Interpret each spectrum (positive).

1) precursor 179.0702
[55.0182, 11] = C3H3O+; [105.0699, 9] = C8H9+ (C2H2O3 lost); [119.0492, 39] = C8H7O+ (C2H4O2 lost); [133.0648, 15] = C9H9O+ (CH2O2 lost);
[147.0441, 100] = C9H7O2+ coumaroyl acylium; [148.0475, 8]; [161.0598, 42] = C10H9O2+ (H2O lost); [179.0704, 50] = C10H11O3+ precursor
Result: Level 2: Coniferyl aldehyde | C10H10O3 | [M+H]+ | COc1cc(C=CC=O)ccc1O Stereochemistry is not determined. Retention time: 572 s.

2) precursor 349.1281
[137.0596, 100] = C8H9O2+; [149.0594, 16] = C9H9O2+; [155.0703, 10] = C8H11O3+; [167.0702, 8] = C9H11O3+;
[177.0544, 68] = C10H9O3+; [181.0493, 45] = C9H9O4+; [271.0974, 7]
Result: Ion formula C18H21O7+; adduct and structure open. Estimated probability 1.00. Retention time: 582 s.

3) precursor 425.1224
[123.0438, 62] = C7H7O2+; [139.0388, 19] = C7H7O3+; [147.0437, 5] = C9H7O2+; [153.0544, 54] = C8H9O3+;
[161.0598, 4] = C10H9O2+; [165.0544, 14] = C9H9O3+; [177.0544, 6] = C10H9O3+; [189.0545, 5] = C11H9O3+;
[213.0544, 11] = C13H9O3+; [217.0497, 4] = C12H9O4+; [231.0649, 11] = C13H11O4+; [239.0704, 4] = C15H11O3+;
[241.0496, 12] = C14H9O4+; [243.0656, 5] = C14H11O4+; [255.0649, 6] = C15H11O4+; [259.0596, 100] = C14H11O5+;
[260.0623, 8]; [267.0646, 7] = C16H11O4+; [273.0752, 45] = C15H13O5+; [285.0752, 17] = C16H13O5+;
[297.0754, 5] = C17H13O5+; [303.0854, 44] = C16H15O6+; [315.0868, 6] = C17H15O6+; [425.1231, 36] = C23H21O8+ precursor
Result: Ion formula C23H21O8+; adduct and structure open. Estimated probability 0.94. Retention time: 587 s.

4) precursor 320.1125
[133.0286, 6] = C8H5O2+; [137.0597, 13] = C8H9O2+; [139.0390, 10] = C7H7O3+; [153.0545, 100] = C8H9O3+;
[154.0580, 6]; [163.0388, 63] = C9H7O3+; [165.0545, 7] = C9H9O3+; [177.0546, 7] = C10H9O3+;
[186.2216, 12]
Result: Ion C16H18NO6+, likely [M+NH4]+ of C16H14O6; structure open. Estimated probability 0.79. Retention time: 580 s.
Possible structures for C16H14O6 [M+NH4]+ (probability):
- COc1ccc2c(c1O)OC1c3ccc(O)c(O)c3OCC21: 0.05
- COc1cc2c(cc1O)C1COc3c(ccc(O)c3O)C1O2: 0.05
- none of these: 0.90

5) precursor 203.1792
[55.0542, 4] = C4H7+; [67.0543, 9] = C5H7+; [69.0699, 17] = C5H9+; [79.0542, 8] = C6H7+;
[81.0698, 34] = C6H9+; [83.0488, 4]; [91.0538, 5] = C7H7+; [93.0697, 20] = C7H9+;
[95.0854, 36] = C7H11+; [97.0645, 9]; [97.1009, 6] = C7H13+; [105.0697, 66] = C8H9+ (C7H14 lost);
[107.0852, 14] = C8H11+ (C7H12 lost); [109.1010, 26] = C8H13+ (C7H10 lost); [111.1164, 5] = C8H15+ (C7H8 lost); [119.0854, 41] = C9H11+ (C6H12 lost);
[121.1010, 51] = C9H13+ (C6H10 lost); [122.1045, 3]; [123.1166, 8] = C9H15+ (C6H8 lost); [133.1010, 42] = C10H13+ (C5H10 lost);
[135.1164, 4] = C10H15+ (C5H8 lost); [139.1115, 51]; [140.1151, 4]; [147.1165, 70] = C11H15+ (C4H8 lost);
[148.1199, 5]; [149.0955, 6]; [161.1321, 23] = C12H17+ (C3H6 lost); [175.1475, 8] = C13H19+ (C2H4 lost);
[185.1174, 15]; [203.1792, 100] = C15H23+ precursor
Result: Ion formula C15H23+; adduct and structure open. Estimated probability 0.99. Retention time: 589 s.

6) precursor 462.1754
[91.0542, 12] = C7H7+; [103.0542, 31] = C8H7+; [131.0491, 35] = C9H7O+; [219.0803, 28] = C16H11O+;
[237.0908, 24] = C16H13O2+; [247.0751, 100] = C17H11O2+; [248.0781, 8]; [265.0858, 27] = C17H13O3+;
[299.0910, 7] = C17H15O5+
Result: Ion C23H28NO9+, likely [M+NH4]+ of C23H24O9; structure open. Estimated probability 0.98. Retention time: 575 s.

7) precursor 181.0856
[56.9648, 25]; [57.0337, 66] = C3H5O+; [89.0592, 9] = C4H9O2+ (C6H4O lost); [91.0541, 5] = C7H7+ (C3H6O3 lost);
[93.0700, 9] = C7H9+ (C3H4O3 lost); [96.9717, 6]; [97.9910, 5]; [98.9614, 38];
[105.0332, 19] = C7H5O+ (C3H8O2 lost); [107.0853, 8] = C8H11+ (C2H2O3 lost); [108.9612, 6]; [111.0437, 7] = C6H7O2+ (C4H6O lost);
[111.9683, 10]; [112.0473, 5]; [112.9665, 5]; [116.9715, 10];
[121.1011, 20]; [123.0436, 8] = C7H7O2+ (C3H6O lost); [123.0800, 11] = C8H11O+ (C2H2O2 lost); [125.0598, 41] = C7H9O2+ (C3H4O lost);
[135.0802, 6] = C9H11O+ (CH2O2 lost); [135.1166, 5]; [137.0590, 6] = C8H9O2+ (C2H4O lost); [139.0382, 17] = C7H7O3+ (C3H6 lost);
[139.9633, 5]; [139.9875, 10]; [140.9506, 19]; [140.9609, 6];
[148.0473, 41]; [149.0492, 5]; [149.0594, 5] = C9H9O2+ (CH4O lost); [153.0540, 17] = C8H9O3+ (C2H4 lost);
[162.0625, 15]; [163.0753, 25] = C10H11O2+ (H2O lost); [163.1122, 8]; [181.0853, 100] = C10H13O3+ precursor
Result: Ion formula C10H13O3+; adduct and structure open. Estimated probability 1.00. Retention time: 581 s.
Possible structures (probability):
- CCC(=O)c1ccc(O)c(OC)c1 as [M+H]+: 0.07
- Guaifenesin, COc1ccccc1OCC(O)CO as [M+H-H2O]+: 0.05
- 2',6'-Dimethoxyacetophenone, COc1cccc(OC)c1C(C)=O as [M+H]+: 0.04
- none of these: 0.84

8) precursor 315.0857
[91.0541, 5] = C7H7+; [137.0232, 41] = C7H5O3+; [138.0265, 4]; [149.0596, 6] = C9H9O2+;
[163.0387, 69] = C9H7O3+; [164.0424, 11]; [227.0696, 5] = C14H11O3+ (C3H4O3 lost); [255.0647, 24] = C15H11O4+ (C2H4O2 lost);
[256.0680, 7]; [273.0753, 100] = C15H13O5+ (C2H2O lost); [274.0786, 30]; [300.0623, 11] = C16H12O6+•;
[315.0854, 41] = C17H15O6+ precursor
Result: Ion formula C17H15O6+; adduct and structure open. May be an in-source fragment. Estimated probability 0.99. Retention time: 582 s.

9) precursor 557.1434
[123.0438, 36] = C7H7O2+; [137.0594, 11] = C8H9O2+; [153.0544, 17] = C8H9O3+; [163.0386, 9] = C9H7O3+;
[213.0553, 5] = C13H9O3+; [231.0653, 9] = C13H11O4+; [285.0760, 17] = C16H13O5+; [297.0742, 10];
[327.0860, 16] = C18H15O6+; [405.0961, 100] = C23H17O7+; [406.1003, 12]; [417.0960, 48] = C24H17O7+;
[418.0997, 4]
Result: Ion C31H25O10+, likely [M+H]+ of C31H24O10; structure open. Estimated probability 0.98. Retention time: 585 s.

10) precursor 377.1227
[137.0233, 13] = C7H5O3+; [139.0388, 14] = C7H7O3+; [147.0438, 28] = C9H7O2+; [153.0543, 100] = C8H9O3+;
[165.0546, 13] = C9H9O3+; [179.0697, 8] = C10H11O3+; [193.0493, 81] = C10H9O4+; [194.0533, 4]
Result: Ion C19H21O8+, likely [M+H]+ of C19H20O8; structure open. Estimated probability 0.96. Retention time: 576 s.

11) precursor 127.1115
[55.0545, 9] = C4H7+ (C4H8O lost); [58.0652, 39]; [67.0539, 27] = C5H7+ (C3H8O lost); [69.0698, 7] = C5H9+ (C3H6O lost);
[71.0490, 10] = C4H7O+ (C4H8 lost); [73.0760, 7]; [79.0541, 16] = C6H7+ (C2H8O lost); [81.0333, 12];
[81.0698, 74] = C6H9+ (C2H6O lost); [82.0649, 42]; [83.0853, 41] = C6H11+ (C2H4O lost); [85.0757, 8];
[86.0598, 9]; [87.0434, 7]; [100.0757, 17]; [109.0648, 14];
[109.1011, 100] = C8H13+ (H2O lost); [117.0969, 7]
Result: Ion C8H15O+, likely [M+H]+ of C8H14O; structure open. Estimated probability 0.93. Retention time: 580 s.
Possible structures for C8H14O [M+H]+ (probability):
- 5-Octenal, CCC=CCCCC=O: 0.13
- 6-methylhept-5-enal, CC(C)=CCCCC=O: 0.04
- 1-Cyclohexylethanone, CC(=O)C1CCCCC1: 0.03
- none of these: 0.80

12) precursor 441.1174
[59.0492, 6] = C3H7O+; [123.0442, 13] = C7H7O2+; [137.0232, 7] = C7H5O3+; [137.0599, 6] = C8H9O2+;
[153.0545, 55] = C8H9O3+; [177.0547, 12] = C10H9O3+; [186.2217, 8]; [205.0497, 11] = C11H9O4+;
[219.0657, 7] = C12H11O4+; [229.0490, 18] = C13H9O4+; [247.0598, 9] = C13H11O5+; [255.0648, 6] = C15H11O4+;
[257.0440, 22] = C14H9O5+; [258.0512, 6]; [273.0748, 7] = C15H13O5+; [275.0546, 100] = C14H11O6+;
[276.0576, 7]; [283.0604, 6] = C16H11O5+; [289.0704, 38] = C15H13O6+; [297.0754, 6] = C17H13O5+;
[301.0700, 21] = C16H13O6+; [315.0856, 8] = C17H15O6+; [441.1210, 7] = C23H21O9+ precursor
Result: Ion formula C23H21O9+; adduct and structure open. Estimated probability 0.99. Retention time: 581 s.

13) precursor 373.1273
[137.0596, 100] = C8H9O2+; [139.0388, 53] = C7H7O3+; [149.0600, 4] = C9H9O2+; [153.0546, 63] = C8H9O3+;
[167.0699, 5] = C9H11O3+; [175.0757, 16] = C11H11O2+; [201.0544, 39] = C12H9O3+; [203.0699, 4] = C12H11O3+;
[219.0654, 10] = C12H11O4+; [233.0584, 16]; [237.0905, 14] = C16H13O2+; [265.0858, 64] = C17H13O3+;
[266.0906, 11]; [277.0859, 4] = C18H13O3+ (C2H8O4 lost); [278.0570, 4]; [292.0723, 10] = C18H12O4+•;
[293.0805, 75] = C18H13O4+ (C2H8O3 lost); [294.0847, 9]; [297.1129, 23] = C18H17O4+ (C2H4O3 lost); [305.0807, 5] = C19H13O4+ (CH8O3 lost);
[307.0960, 76] = C19H15O4+ (CH6O3 lost); [308.0990, 5]; [310.0837, 8]; [325.1065, 48] = C19H17O5+ (CH4O2 lost);
[326.1088, 5]
Result: Ion formula probably C20H21O7+. Estimated probability 0.51. Retention time: 586 s.
Possible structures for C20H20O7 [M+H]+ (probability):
- COc1cc(C2OC(=O)C3C(c4ccc(O)c(OC)c4)OCC23)ccc1O: 0.12
- none of these: 0.88

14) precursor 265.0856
[91.0541, 88] = C7H7+; [103.0541, 100] = C8H7+; [121.0650, 4]; [131.0489, 52] = C9H7O+;
[135.0799, 9]; [147.0437, 5] = C9H7O2+; [165.0906, 17]; [173.1323, 10];
[177.0914, 13]; [187.1114, 16]; [191.0855, 12] = C15H11+ (C2H2O3 lost); [201.1280, 10];
[209.0963, 4] = C15H13O+ (C2O2 lost); [219.0801, 94] = C16H11O+ (CH2O2 lost); [220.0844, 5]; [229.1220, 4];
[237.0911, 15] = C16H13O2+ (CO lost); [247.0749, 91] = C17H11O2+ (H2O lost); [248.0790, 14]
Result: Ion formula C17H13O3+; adduct and structure open. Estimated probability 1.00. Retention time: 578 s.

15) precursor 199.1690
[55.0544, 17] = C4H7+; [57.0701, 10] = C4H9+; [67.0542, 25] = C5H7+; [69.0699, 100] = C5H9+;
[71.0491, 10] = C4H7O+; [74.0965, 34]; [79.0541, 18] = C6H7+; [81.0334, 8] = C5H5O+;
[81.0699, 42] = C6H9+; [83.0854, 9] = C6H11+; [85.0647, 10] = C5H9O+; [93.0697, 24] = C7H9+;
[95.0492, 9] = C6H7O+; [95.0855, 38] = C7H11+; [96.9608, 18]; [97.0648, 15] = C6H9O+;
[102.0911, 6]; [107.0853, 8] = C8H11+ (C4H12O2 lost); [109.1008, 7] = C8H13+ (C4H10O2 lost); [111.1167, 45] = C8H15+ (C4H8O2 lost);
[113.9639, 6]; [115.9635, 6]; [117.9591, 17]; [121.1012, 27] = C9H13+ (C3H10O2 lost);
[128.9506, 22]; [135.1170, 7] = C10H15+ (C2H8O2 lost); [140.0469, 8]; [143.0858, 6];
[157.0832, 15]; [157.1013, 9]; [158.0033, 7]; [158.1542, 8];
[163.1121, 7]; [163.1483, 20] = C12H19+ (2 H2O lost); [167.0345, 6]; [181.0861, 17]
Result: Ion C12H23O2+, likely [M+H]+ of C12H22O2; structure open. Estimated probability 0.95. Retention time: 576 s.

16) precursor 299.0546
[200.0468, 6]; [228.0412, 6]; [238.0623, 4]; [239.0335, 96];
[240.0373, 8]; [243.0650, 14] = C14H11O4+ (C2O2 lost); [266.0567, 6]; [267.0284, 13];
[271.0597, 58] = C15H11O5+ (CO lost); [272.0631, 4]; [284.0310, 22] = C15H8O6+•; [284.0671, 11];
[299.0545, 100] = C16H11O6+ precursor
Result: Level 4: C16H10O6 | [M+H]+. Retention time: 587 s.

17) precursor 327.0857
[75.0260, 10]; [98.9840, 15]; [135.0436, 4] = C8H7O2+; [137.0231, 100] = C7H5O3+;
[138.0263, 4]; [191.0694, 6] = C11H11O3+; [217.0490, 14] = C12H9O4+
Result: Ion C18H15O6+, likely [M+H]+ of C18H14O6; structure open. Estimated probability 0.96. Retention time: 581 s.
Possible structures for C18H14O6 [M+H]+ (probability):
- COc1c(C(=O)CC(=O)c2ccc(O)c(O)c2)ccc2occc12: 0.10
- COC(=O)c1cc2cc(CC(=O)c3ccc(O)cc3O)ccc2o1: 0.03
- none of these: 0.87

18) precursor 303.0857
[107.0490, 13] = C7H7O+; [109.0283, 5]; [111.0440, 5]; [135.0439, 100] = C8H7O2+;
[136.0472, 5]; [137.0232, 13] = C7H5O3+; [141.0545, 6] = C7H9O3+; [153.0545, 25] = C8H9O3+;
[163.0388, 87] = C9H7O3+; [164.0415, 4]; [165.0544, 6] = C9H9O3+; [169.0493, 40] = C8H9O4+;
[193.0496, 4] = C10H9O4+; [275.0911, 14] = C15H15O5+ (CO lost); [285.0752, 25] = C16H13O5+ (H2O lost); [303.0853, 29] = C16H15O6+ precursor
Result: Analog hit: Dihydrodaidzein | O=C1c2ccc(O)cc2OCC1c1ccc(O)cc1 | [M+H]+ | delta +46.0055 | +CH2O2. So [M+H]+ of C16H14O6. The link is tentative. Retention time: 589 s.

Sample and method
Listed for the study as a whole: Bacteria, Fungi
Acquired on: Q Exactive Plus
This injection: method: reverse phase LC-MS/MS, Q Exactive Plus; material: wood shavings extract; extract: 50% methanol soak
Study: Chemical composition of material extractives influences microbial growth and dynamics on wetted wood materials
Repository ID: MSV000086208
